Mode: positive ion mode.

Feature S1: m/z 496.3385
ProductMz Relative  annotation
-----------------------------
82.9504   3.0
86.0971   30.5      C5H12N+
87.1011   3.6
98.9853   2.3
104.1061  35.7      C5H14NO+
105.1091  4.7
125.0006  18.9      C2H6O4P+
163.0193  5.7
166.0639  5.9
181.0303  3.2
184.0735  100.0     C5H15NO4P+
185.0739  5.6
186.0796  2.9
191.0529  2.7
313.2673  7.2
437.2572  3.4
478.3236  4.1
496.3397  7.8       C24H51NO7P+ (precursor)
Result: Fragments are those of a lysophosphatidylcholine. Mass fits LPC 16:0, C24H50NO7P, as [M+H]+. The spectrum gives chain length, not branching or attachment site. Eluted at 6.2 min.

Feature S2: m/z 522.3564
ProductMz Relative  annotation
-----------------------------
83.0578   8.5
104.1061  44.2      C5H14NO+
111.1175  9.8       C8H15+
125.0001  8.7       C2H6O4P+
128.9513  7.8
146.9781  9.3
184.0728  100.0     C5H15NO4P+
255.2271  12.0
264.2726  13.5
265.2638  7.8
295.1473  9.6
315.2004  7.1
333.1918  9.1
353.2503  8.0
463.2279  8.0
469.1938  7.3
479.2229  10.7
507.1952  8.2
Result: The ion is C26H53NO7P+. (p = 0.99). Eluted at 6.3 min.

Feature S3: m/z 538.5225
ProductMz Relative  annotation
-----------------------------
82.0695   5.4
90.9738   5.3
124.1141  2.8
128.9525  5.0
149.0922  3.0
165.0535  3.5
184.8875  8.1
195.9917  3.6
200.9523  19.6
229.0615  3.1
252.2722  5.4
264.2675  100.0     C18H34N+
265.2728  24.7
266.2738  3.2
282.2802  20.5      C18H36NO+
296.0764  5.0
389.1778  3.6
523.2859  3.5
Result: ceramide; Cer 18:1;O2/16:0; C34H67NO3; [M+H]+. Eluted at 6.5 min.

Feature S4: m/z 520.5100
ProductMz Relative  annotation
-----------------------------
82.0657   10.1      C5H8N+
140.0653  14.3
182.8929  7.0
184.0733  18.8
186.1175  7.0
193.1254  8.8
227.9967  8.0
246.1608  12.1
250.0084  9.3
250.2134  8.0
252.2695  8.5       C17H34N+
264.2679  100.0     C18H34N+
265.2755  13.1
282.2687  9.0
344.8087  8.3
451.2639  9.8
477.1990  8.5
518.6553  11.6
Result: Head-group and chain ions give ceramide: Cer 18:1;O2/16:0, C34H67NO3, [M+H-H2O]+. Eluted at 6.5 min.

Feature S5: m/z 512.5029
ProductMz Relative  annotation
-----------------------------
83.0844   2.3
88.0754   5.1       C4H10NO+
102.0910  6.0       C5H12NO+
128.9535  4.7
230.2476  2.4
255.2318  3.1
256.2630  100.0     C16H34NO+
257.2668  24.9
262.8631  2.1
274.2733  3.7
275.2740  2.9
283.2636  80.1      C18H35O2+
284.2652  17.1
311.2933  7.8       C20H39O2+
512.5060  41.5      C32H66NO3+ (precursor)
Result: The ion is C32H66NO3+. (p = 0.99). Eluted at 6.7 min.

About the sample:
Instrument: maXis
Study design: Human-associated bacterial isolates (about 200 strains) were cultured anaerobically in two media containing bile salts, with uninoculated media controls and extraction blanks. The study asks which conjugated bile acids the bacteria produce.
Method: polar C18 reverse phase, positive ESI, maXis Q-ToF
Extract: methanol
Run type: medium control
Medium: fecal culture medium with bile salts
Time: 72 h anaerobic incubation
Strain: Lactobacillus vaginalis EX336960VC12
Title: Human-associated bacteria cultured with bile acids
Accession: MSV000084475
